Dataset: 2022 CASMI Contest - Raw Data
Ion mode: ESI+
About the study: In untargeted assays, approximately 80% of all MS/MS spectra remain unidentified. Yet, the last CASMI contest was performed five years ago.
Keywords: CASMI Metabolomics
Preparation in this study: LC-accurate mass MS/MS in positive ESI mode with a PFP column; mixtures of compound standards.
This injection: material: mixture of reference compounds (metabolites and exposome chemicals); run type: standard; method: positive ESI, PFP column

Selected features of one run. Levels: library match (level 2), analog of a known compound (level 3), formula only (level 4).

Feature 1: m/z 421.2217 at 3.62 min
(85.0646, 9) [C5H9O+] / (95.0855, 13) [C7H11+]
(119.0852, 9) / (127.0752, 40) [C7H11O2+ (*C1(C)OC(C)C2(C)OC12)]
(133.1010, 7) [C10H13+] / (139.0387, 15) [C7H7O3+ (*c1oc(=O)cc(OC)c1C)]
(141.0547, 69) [C7H9O3+ (*c1oc(=O)cc(OC)c1C)] / (149.0966, 6) [C10H13O+]
(159.1174, 7) / (183.0649, 100) [C9H11O4+]
(203.1417, 7) / (215.7893, 35)
(217.0893, 6) / (357.1033, 7)
Level 2: C23H32O7 | [M+H]+ | COc1cc(=O)oc(C(C)=CC(C)(O)C(O)C(C)=CC2(C)OC(C)C3(C)OC23)c1C

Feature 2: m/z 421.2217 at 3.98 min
(67.0542, 8) [C5H7+] / (79.0542, 8) [C6H7+]
(83.0492, 34) [C5H7O+] / (91.0540, 30) [C7H7+]
(93.0699, 27) [C7H9+] / (105.0698, 25) [C8H9+]
(109.0646, 18) [C7H9O+] / (111.0439, 100) [C6H7O2+]
(111.0804, 37) [C7H11O+] / (119.0858, 40) [C9H11+]
(121.0646, 24) [C8H9O+] / (135.0805, 8) [C9H11O+]
(137.0961, 20) [C9H13O+] / (139.0748, 18) [C8H11O2+]
(147.0804, 26) [C10H11O+] / (149.0593, 11) [C9H9O2+]
(153.0904, 8) [C9H13O2+] / (163.0756, 7) [C10H11O2+]
(165.0906, 7) [C10H13O2+] / (179.1072, 9) [C11H15O2+]
(181.0865, 43) [C10H13O3+] / (220.0049, 7)
The ion is C23H33O7+.

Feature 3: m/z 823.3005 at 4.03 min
(71.0492, 16) [C4H7O+] / (75.0439, 7)
(83.0491, 11) [C5H7O+] / (85.0285, 17) [C4H5O2+]
(111.0440, 3) [C6H7O2+] / (135.0440, 10)
(187.0743, 6) / (215.7925, 7)
(243.0652, 9) / (298.0470, 3)
(313.0703, 100) [C17H13O6+]
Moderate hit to Epimedin C, COc1ccc(-c2oc3c(CC=C(C)C)c(OC4OC(CO)C(O)C(O)C4O)cc(O)c3c(=O)c2OC2OC(C)C(O)C(O)C2OC2OC(C)C(O)C(O)C2O)cc1; C39H50O19 as [M+H]+. The formula is firmer than the structure.

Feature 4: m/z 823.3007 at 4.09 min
(69.0334, 2) / (71.0492, 30) [C4H7O+]
(73.0284, 2) / (83.0491, 11) [C5H7O+]
(85.0284, 29) [C4H5O2+] / (107.0125, 3)
(111.0440, 4) [C6H7O2+] / (135.0439, 13)
(187.0754, 8) / (215.0698, 4)
(243.0654, 10) / (270.0507, 2)
(298.0471, 5) / (313.0703, 100) [C17H13O6+]
C39H50O19, [M+H]+: Epimedin C or an isomer (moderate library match). COc1ccc(-c2oc3c(CC=C(C)C)c(OC4OC(CO)C(O)C(O)C4O)cc(O)c3c(=O)c2OC2OC(C)C(O)C(O)C2OC2OC(C)C(O)C(O)C2O)cc1

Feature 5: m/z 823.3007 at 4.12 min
(71.0491, 27) [C4H7O+] / (73.0284, 2)
(83.0491, 10) [C5H7O+] / (85.0284, 25) [C4H5O2+]
(111.0442, 6) [C6H7O2+] / (135.0440, 12)
(187.0755, 9) / (243.0651, 10)
(298.0467, 5) / (313.0703, 100) [C17H13O6+]
Level 3: C39H50O19 | [M+H]+ | Epimedin C or isomer | COc1ccc(-c2oc3c(CC=C(C)C)c(OC4OC(CO)C(O)C(O)C4O)cc(O)c3c(=O)c2OC2OC(C)C(O)C(O)C2OC2OC(C)C(O)C(O)C2O)cc1

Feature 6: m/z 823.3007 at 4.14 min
(71.0491, 28) [C4H7O+] / (83.0489, 9) [C5H7O+]
(85.0285, 27) [C4H5O2+] / (131.8234, 2)
(135.0440, 9) [C8H7O2+] / (187.0744, 11) [C12H11O2+]
(215.0703, 2) / (241.7789, 2)
(243.0639, 10) / (270.0511, 2)
(298.0468, 5) / (304.2460, 3)
(313.0701, 100) [C17H13O6+] / (551.0797, 2)
(590.1987, 2)
[M+H]+ of C39H50O19: Epimedin C, COc1ccc(-c2oc3c(CC=C(C)C)c(OC4OC(CO)C(O)C(O)C4O)cc(O)c3c(=O)c2OC2OC(C)C(O)C(O)C2OC2OC(C)C(O)C(O)C2O)cc1, or an isomer much like it.
Candidates for C39H50O19 [M+H]+, with the chance of each: Epimedin C, COc1ccc(-c2oc3c(CC=C(C)C)c(OC4OC(CO)C(O)C(O)C4O)cc(O)c3c(=O)c2OC2OC(C)C(O)C(O)C2OC2OC(C)C(O)C(O)C2O)cc1: 0.27; COc1ccc(-c2oc3c(CC=C(C)C)c(OC4OC(CO)C(O)C(O)C4O)cc(O)c3c(=O)c2OC2OC(C)C(O)C(OC3OC(C)C(O)C(O)C3O)C2O)cc1: 0.03; not listed: 0.70

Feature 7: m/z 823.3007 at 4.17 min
(71.0491, 25) [C4H7O+] / (83.0490, 6) [C5H7O+]
(85.0284, 21) [C4H5O2+] / (220.0069, 13)
(313.0705, 100) [C17H13O6+]
[M+H]+ of C39H50O19: Epimedin C, COc1ccc(-c2oc3c(CC=C(C)C)c(OC4OC(CO)C(O)C(O)C4O)cc(O)c3c(=O)c2OC2OC(C)C(O)C(O)C2OC2OC(C)C(O)C(O)C2O)cc1, or an isomer much like it.
Candidates for C39H50O19 [M+H]+, with the chance of each: Epimedin C, COc1ccc(-c2oc3c(CC=C(C)C)c(OC4OC(CO)C(O)C(O)C4O)cc(O)c3c(=O)c2OC2OC(C)C(O)C(O)C2OC2OC(C)C(O)C(O)C2O)cc1: 0.11; not listed: 0.89

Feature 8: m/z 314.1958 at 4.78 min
(69.0699, 5) [C5H9+] / (81.0697, 5) [C6H9+]
(93.0698, 5) [C7H9+] / (95.0855, 15) [C7H11+]
(121.0648, 12) [C8H9O+] / (123.0802, 5) [C8H11O+]
(125.0959, 13) [C8H13O+] / (145.1010, 6) [C11H13+]
(147.0803, 19) [C10H11O+] / (155.0701, 22) [C8H11O3+]
(163.0761, 5) [C10H11O2+] / (163.1114, 10) [C11H15O+]
(173.1329, 15) [C13H17+] / (187.1476, 23) [C14H19+]
(197.1319, 12) [C15H17+] / (201.1273, 74) [C14H17O+]
(215.1429, 100) [C15H19O+ loss of CH9NO4] / (216.9667, 7)
(225.1276, 14) [C16H17O+ loss of H11NO4] / (233.1533, 20) [C15H21O2+ loss of CH7NO3]
(243.1375, 74) [C16H19O2+ loss of H9NO3] / (261.1485, 63) [C16H21O3+ loss of 2 H2O + NH3]
Ion C16H28NO5+, likely [M+NH4]+ of C16H24O5; structure open.

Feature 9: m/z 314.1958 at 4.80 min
(93.0702, 6) [C7H9+] / (95.0854, 10) [C7H11+]
(121.0652, 9) [C8H9O+] / (123.0804, 6) [C8H11O+]
(125.0963, 16) [C8H13O+] / (137.0598, 6) [C8H9O2+]
(145.1011, 14) [C11H13+] / (147.0805, 14) [C10H11O+]
(155.0704, 26) [C8H11O3+] / (163.0757, 5) [C10H11O2+]
(163.1118, 14) [C11H15O+] / (173.1328, 14) [C13H17+]
(187.1484, 14) [C14H19+] / (201.1272, 66) [C14H17O+]
(215.1430, 100) [C15H19O+ loss of CH9NO4] / (215.1656, 5)
(217.2648, 5) / (225.1274, 11) [C16H17O+ loss of H11NO4]
(233.1542, 18) [C15H21O2+ loss of CH7NO3] / (243.1378, 71) [C16H19O2+ loss of H9NO3]
(261.1483, 61) [C16H21O3+ loss of 2 H2O + NH3] / (279.1621, 5)
Ion C16H28NO5+, likely [M+NH4]+ of C16H24O5; structure open.

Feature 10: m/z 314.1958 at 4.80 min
(69.0700, 28) [C5H9+] / (81.0697, 17) [C6H9+]
(93.0698, 28) [C7H9+] / (95.0855, 26) [C7H11+]
(107.0855, 17) [C8H11+] / (109.0645, 19) [C7H9O+]
(119.0855, 18) [C9H11+] / (121.0646, 29) [C8H9O+]
(123.0804, 21) [C8H11O+] / (131.0856, 18) [C10H11+]
(135.0804, 24) [C9H11O+] / (145.1009, 27) [C11H13+]
(147.0805, 43) [C10H11O+] / (155.0706, 37) [C8H11O3+]
(163.0753, 15) [C10H11O2+] / (163.1117, 20) [C11H15O+]
(173.1327, 38) [C13H17+] / (187.1481, 25) [C14H19+]
(197.1323, 19) [C15H17+] / (201.1270, 97) [C14H17O+]
(215.1430, 100) [C15H19O+ loss of CH9NO4] / (243.1378, 20) [C16H19O2+ loss of H9NO3]
The ion is C16H28NO5+.

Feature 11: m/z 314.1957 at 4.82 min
(69.0699, 7) [C5H9+] / (95.0853, 8) [C7H11+]
(121.0643, 6) [C8H9O+] / (123.0805, 7) [C8H11O+]
(125.0959, 18) [C8H13O+] / (137.0588, 5) [C8H9O2+]
(145.1013, 5) [C11H13+] / (147.0803, 18) [C10H11O+]
(155.0701, 30) [C8H11O3+] / (163.1118, 7) [C11H15O+]
(173.1319, 20) [C13H17+] / (187.1482, 17) [C14H19+]
(197.1318, 7) [C15H17+] / (201.1274, 77) [C14H17O+]
(215.1432, 100) [C15H19O+ loss of CH9NO4] / (216.9666, 6)
(216.9897, 15) / (219.1395, 7)
(225.1270, 6) [C16H17O+ loss of H11NO4] / (233.1534, 23) [C15H21O2+ loss of CH7NO3]
(243.1380, 72) [C16H19O2+ loss of H9NO3] / (261.1483, 70) [C16H21O3+ loss of 2 H2O + NH3]
Ion C16H28NO5+, likely [M+NH4]+ of C16H24O5; structure open.

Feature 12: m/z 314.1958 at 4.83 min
(69.0700, 23) [C5H9+] / (93.0699, 22) [C7H9+]
(95.0853, 21) [C7H11+] / (109.0652, 11) [C7H9O+]
(119.0856, 11) [C9H11+] / (121.0644, 22) [C8H9O+]
(123.0804, 11) [C8H11O+] / (131.0849, 20) [C10H11+]
(135.0800, 23) [C9H11O+] / (145.1014, 22) [C11H13+]
(147.0802, 37) [C10H11O+] / (155.0703, 33) [C8H11O3+]
(163.0756, 12) [C10H11O2+] / (163.1118, 11) [C11H15O+]
(173.0952, 11) / (173.1325, 32) [C13H17+]
(187.1474, 29) [C14H19+] / (197.1316, 21) [C15H17+]
(201.1274, 100) [C14H17O+] / (215.1433, 85) [C15H19O+ loss of CH9NO4]
(243.1376, 25) [C16H19O2+ loss of H9NO3] / (261.1491, 21) [C16H21O3+ loss of 2 H2O + NH3]
Ion C16H28NO5+, likely [M+NH4]+ of C16H24O5; structure open.

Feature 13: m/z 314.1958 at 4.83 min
(93.0698, 5) [C7H9+] / (95.0855, 6) [C7H11+]
(109.0646, 8) [C7H9O+] / (121.0648, 8) [C8H9O+]
(123.0798, 7) [C8H11O+] / (125.0957, 17) [C8H13O+]
(147.0804, 16) [C10H11O+] / (155.0702, 28) [C8H11O3+]
(159.0797, 5) [C11H11O+] / (163.0749, 5) [C10H11O2+]
(163.1118, 9) [C11H15O+] / (173.1320, 8) [C13H17+]
(187.1482, 8) [C14H19+] / (197.1326, 7) [C15H17+]
(201.1273, 83) [C14H17O+] / (215.1430, 100) [C15H19O+ loss of CH9NO4]
(216.9758, 17) / (225.1264, 6) [C16H17O+ loss of H11NO4]
(233.1519, 14) / (243.1374, 69) [C16H19O2+ loss of H9NO3]
(261.1480, 60) [C16H21O3+ loss of 2 H2O + NH3] / (304.2466, 5)
Ion C16H28NO5+, likely [M+NH4]+ of C16H24O5; structure open.

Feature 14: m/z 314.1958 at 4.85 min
(69.0700, 9) [C5H9+] / (95.0855, 11) [C7H11+]
(109.0654, 6) [C7H9O+] / (121.0647, 12) [C8H9O+]
(123.0809, 7) [C8H11O+] / (125.0960, 15) [C8H13O+]
(135.0812, 7) [C9H11O+] / (145.1020, 8) [C11H13+]
(147.0804, 18) [C10H11O+] / (155.0702, 30) [C8H11O3+]
(163.0757, 9) [C10H11O2+] / (163.1113, 11) [C11H15O+]
(173.1323, 14) [C13H17+] / (187.1478, 16) [C14H19+]
(197.1322, 11) [C15H17+] / (201.1272, 70) [C14H17O+]
(215.1429, 100) [C15H19O+ loss of CH9NO4] / (219.1388, 6) [C14H19O2+ loss of C2H9NO3]
(225.1285, 8) / (233.1537, 13) [C15H21O2+ loss of CH7NO3]
(243.1378, 64) [C16H19O2+ loss of H9NO3] / (261.1483, 57) [C16H21O3+ loss of 2 H2O + NH3]
Ion C16H28NO5+, likely [M+NH4]+ of C16H24O5; structure open.

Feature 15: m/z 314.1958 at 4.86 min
(67.0544, 33) [C5H7+] / (69.0699, 63) [C5H9+]
(79.0543, 56) [C6H7+] / (81.0699, 57) [C6H9+]
(91.0542, 79) [C7H7+] / (93.0700, 100) [C7H9+]
(95.0856, 52) [C7H11+] / (105.0699, 74) [C8H9+]
(107.0856, 47) [C8H11+] / (109.0647, 39) [C7H9O+]
(117.0699, 48) [C9H9+] / (119.0856, 95) [C9H11+]
(121.0648, 59) [C8H9O+] / (131.0854, 64) [C10H11+]
(133.1009, 24) [C10H13+] / (135.0802, 29) [C9H11O+]
(145.1008, 59) [C11H13+] / (147.0804, 39) [C10H11O+]
(155.0697, 35) [C8H11O3+] / (159.0800, 29) [C11H11O+]
(173.1323, 33) [C13H17+] / (201.1269, 34) [C14H17O+]
The ion is C16H28NO5+.

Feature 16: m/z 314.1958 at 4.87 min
(69.0701, 8) [C5H9+] / (93.0697, 7) [C7H9+]
(95.0857, 12) [C7H11+] / (109.0646, 7) [C7H9O+]
(121.0646, 12) [C8H9O+] / (123.0800, 8) [C8H11O+]
(125.0959, 19) [C8H13O+] / (145.1012, 10) [C11H13+]
(147.0802, 18) [C10H11O+] / (155.0703, 31) [C8H11O3+]
(163.0754, 10) [C10H11O2+] / (163.1115, 13) [C11H15O+]
(173.1327, 16) [C13H17+] / (187.1482, 15) [C14H19+]
(197.1322, 11) [C15H17+] / (201.1272, 75) [C14H17O+]
(215.1430, 100) [C15H19O+ loss of CH9NO4] / (219.1388, 9) [C14H19O2+ loss of C2H9NO3]
(225.1264, 10) [C16H17O+ loss of H11NO4] / (233.1532, 14) [C15H21O2+ loss of CH7NO3]
(243.1376, 64) [C16H19O2+ loss of H9NO3] / (261.1485, 67) [C16H21O3+ loss of 2 H2O + NH3]
Ion C16H28NO5+, likely [M+NH4]+ of C16H24O5; structure open.

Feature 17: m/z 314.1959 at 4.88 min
(69.0699, 25) [C5H9+] / (93.0699, 25) [C7H9+]
(95.0855, 25) [C7H11+] / (107.0855, 15) [C8H11+]
(109.0649, 19) [C7H9O+] / (119.0854, 14) [C9H11+]
(121.0648, 30) [C8H9O+] / (123.0805, 16) [C8H11O+]
(125.0960, 16) [C8H13O+] / (131.0857, 18) [C10H11+]
(135.0805, 16) [C9H11O+] / (145.1010, 27) [C11H13+]
(147.0804, 33) [C10H11O+] / (155.0702, 39) [C8H11O3+]
(163.0753, 15) [C10H11O2+] / (163.1121, 18) [C11H15O+]
(173.1325, 29) [C13H17+] / (187.1476, 26) [C14H19+]
(197.1331, 15) [C15H17+] / (201.1272, 100) [C14H17O+]
(215.1431, 83) [C15H19O+ loss of CH9NO4] / (243.1383, 28) [C16H19O2+ loss of H9NO3]
Ion C16H28NO5+, likely [M+NH4]+ of C16H24O5; structure open.

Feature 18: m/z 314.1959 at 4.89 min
(69.0699, 8) [C5H9+] / (93.0698, 6) [C7H9+]
(95.0854, 11) [C7H11+] / (109.0646, 10) [C7H9O+]
(121.0645, 10) [C8H9O+] / (123.0806, 7) [C8H11O+]
(125.0957, 18) [C8H13O+] / (135.0801, 7) [C9H11O+]
(145.1012, 9) [C11H13+] / (147.0804, 17) [C10H11O+]
(155.0703, 37) [C8H11O3+] / (163.0759, 8) [C10H11O2+]
(163.1113, 10) [C11H15O+] / (173.1326, 17) [C13H17+]
(187.1479, 15) [C14H19+] / (197.1328, 12) [C15H17+]
(201.1271, 85) [C14H17O+] / (215.1430, 100) [C15H19O+ loss of CH9NO4]
(225.1277, 11) [C16H17O+ loss of H11NO4] / (233.1546, 15)
(243.1379, 59) [C16H19O2+ loss of H9NO3] / (261.1482, 57) [C16H21O3+ loss of 2 H2O + NH3]
Ion C16H28NO5+, likely [M+NH4]+ of C16H24O5; structure open.

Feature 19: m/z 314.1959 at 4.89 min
(67.0543, 29) [C5H7+] / (69.0336, 25) [C4H5O+]
(69.0700, 72) [C5H9+] / (79.0544, 50) [C6H7+]
(81.0699, 62) [C6H9+] / (91.0544, 79) [C7H7+]
(93.0699, 100) [C7H9+] / (95.0856, 58) [C7H11+]
(105.0698, 81) [C8H9+] / (107.0855, 53) [C8H11+]
(109.0649, 48) [C7H9O+] / (117.0698, 61) [C9H9+]
(119.0856, 81) [C9H11+] / (121.0647, 52) [C8H9O+]
(131.0855, 88) [C10H11+] / (135.0803, 31) [C9H11O+]
(145.1011, 75) [C11H13+] / (147.0804, 40) [C10H11O+]
(155.0703, 29) [C8H11O3+] / (155.0858, 24) [C12H11+]
(173.1320, 43) [C13H17+] / (201.1272, 24) [C14H17O+]
The ion is C16H28NO5+.

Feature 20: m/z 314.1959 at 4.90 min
(69.0700, 20) [C5H9+] / (93.0703, 16) [C7H9+]
(95.0857, 21) [C7H11+] / (105.0699, 14) [C8H9+]
(107.0856, 15) [C8H11+] / (109.0650, 18) [C7H9O+]
(119.0858, 16) [C9H11+] / (121.0646, 30) [C8H9O+]
(123.0805, 14) [C8H11O+] / (125.0961, 16) [C8H13O+]
(131.0858, 21) [C10H11+] / (135.0806, 15) [C9H11O+]
(145.1011, 27) [C11H13+] / (147.0806, 36) [C10H11O+]
(155.0705, 35) [C8H11O3+] / (163.1118, 19) [C11H15O+]
(173.1325, 28) [C13H17+] / (187.1486, 21) [C14H19+]
(197.1332, 15) [C15H17+] / (201.1275, 100) [C14H17O+]
(215.1431, 82) [C15H19O+ loss of CH9NO4] / (243.1380, 30) [C16H19O2+ loss of H9NO3]
Ion C16H28NO5+, likely [M+NH4]+ of C16H24O5; structure open.

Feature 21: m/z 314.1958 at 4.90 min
(93.0700, 7) [C7H9+] / (95.0855, 16) [C7H11+]
(121.0645, 13) [C8H9O+] / (125.0961, 18) [C8H13O+]
(145.1010, 6) [C11H13+] / (147.0801, 12) [C10H11O+]
(155.0697, 34) [C8H11O3+] / (163.0747, 5) [C10H11O2+]
(163.1120, 12) [C11H15O+] / (173.0958, 6)
(173.1320, 15) [C13H17+] / (187.1479, 18) [C14H19+]
(191.1430, 5) [C13H19O+] / (197.1319, 6) [C15H17+]
(201.1273, 81) [C14H17O+] / (215.1431, 100) [C15H19O+ loss of CH9NO4]
(216.9671, 5) / (216.9914, 6)
(225.1271, 5) [C16H17O+ loss of H11NO4] / (233.1534, 15) [C15H21O2+ loss of CH7NO3]
(243.1377, 68) [C16H19O2+ loss of H9NO3] / (261.1479, 62) [C16H21O3+ loss of 2 H2O + NH3]
Ion C16H28NO5+, likely [M+NH4]+ of C16H24O5; structure open.

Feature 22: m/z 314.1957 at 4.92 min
(63.9686, 6) / (72.9882, 6)
(93.0693, 5) [C7H9+] / (95.0855, 7) [C7H11+]
(109.0647, 6) [C7H9O+] / (121.0648, 11) [C8H9O+]
(125.0964, 13) [C8H13O+] / (147.0804, 26) [C10H11O+]
(155.0700, 41) [C8H11O3+] / (163.0747, 10) [C10H11O2+]
(163.1119, 8) [C11H15O+] / (173.1341, 11)
(175.0755, 6) / (187.1485, 13) [C14H19+]
(197.1317, 7) [C15H17+] / (201.1270, 73) [C14H17O+]
(215.1428, 100) [C15H19O+ loss of CH9NO4] / (216.9859, 23)
(225.1266, 9) [C16H17O+ loss of H11NO4] / (233.1545, 14)
(243.1379, 78) [C16H19O2+ loss of H9NO3] / (261.1477, 78) [C16H21O3+ loss of 2 H2O + NH3]
Ion C16H28NO5+, likely [M+NH4]+ of C16H24O5; structure open.

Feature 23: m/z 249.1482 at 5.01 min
(67.0544, 25) [C5H7+] / (79.0542, 20) [C6H7+]
(81.0699, 24) [C6H9+] / (83.0493, 27) [C5H7O+]
(91.0544, 32) [C7H7+] / (93.0698, 21) [C7H9+]
(95.0852, 21) [C7H11+] / (105.0697, 32) [C8H9+]
(107.0850, 8) [C8H11+] / (117.0695, 8) [C9H9+]
(119.0856, 34) [C9H11+] / (123.0804, 100) [C8H11O+]
(129.0697, 17) [C10H9+] / (131.0856, 8) [C10H11+]
(133.1003, 8) [C10H13+] / (143.0855, 15) [C11H11+]
(145.1013, 8) [C11H13+] / (147.0800, 17) [C10H11O+]
(149.0961, 27) [C10H13O+] / (161.0961, 10) [C11H13O+ loss of C4H8O2]
(162.1037, 36) [C11H14O+•] / (219.9989, 8)
The ion is C15H21O3+.

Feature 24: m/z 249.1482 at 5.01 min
(81.0697, 4) [C6H9+] / (83.0490, 13) [C5H7O+]
(119.0852, 10) [C9H11+] / (121.1009, 12) [C9H13+]
(123.0803, 58) [C8H11O+] / (123.1165, 14) [C9H15+]
(127.0384, 10) [C6H7O3+] / (131.0857, 10) [C10H11+]
(145.1008, 12) [C11H13+] / (147.0802, 4) [C10H11O+]
(149.0962, 29) [C10H13O+] / (159.1167, 5) [C12H15+ loss of C3H6O3]
(161.0962, 4) [C11H13O+ loss of C4H8O2] / (161.1322, 16) [C12H17+ loss of C3H4O3]
(162.1042, 5) / (175.1480, 6) [C13H19+ loss of C2H2O3]
(185.1329, 18) [C14H17+ loss of CH2O2 + H2O] / (203.1431, 37) [C14H19O+ loss of CH2O2]
(205.1585, 100) [C14H21O+ loss of CO2] / (221.1528, 12) [C14H21O2+ loss of CO]
(231.1370, 20) [C15H19O2+ loss of H2O] / (249.1478, 16) [C15H21O3+ precursor]
The ion is C15H21O3+.

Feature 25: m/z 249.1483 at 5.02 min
(67.0541, 9) [C5H7+] / (81.0696, 9) [C6H9+]
(83.0491, 24) [C5H7O+] / (95.0854, 10) [C7H11+]
(105.0696, 13) [C8H9+] / (107.0854, 11) [C8H11+]
(119.0854, 14) [C9H11+] / (121.1013, 15) [C9H13+]
(123.0803, 100) [C8H11O+] / (123.1164, 11) [C9H15+]
(127.0388, 16) [C6H7O3+] / (131.0852, 14) [C10H11+]
(143.0858, 14) [C11H11+] / (145.1006, 12) [C11H13+]
(147.0805, 11) [C10H11O+] / (149.0960, 47) [C10H13O+]
(159.1165, 10) [C12H15+ loss of C3H6O3] / (161.1322, 16) [C12H17+ loss of C3H4O3]
(162.1039, 21) [C11H14O+•] / (185.1322, 19) [C14H17+ loss of CH2O2 + H2O]
(203.1429, 20) [C14H19O+ loss of CH2O2] / (205.1584, 54) [C14H21O+ loss of CO2]
Ion C15H21O3+, likely [M+H]+ of C15H20O3; structure open.
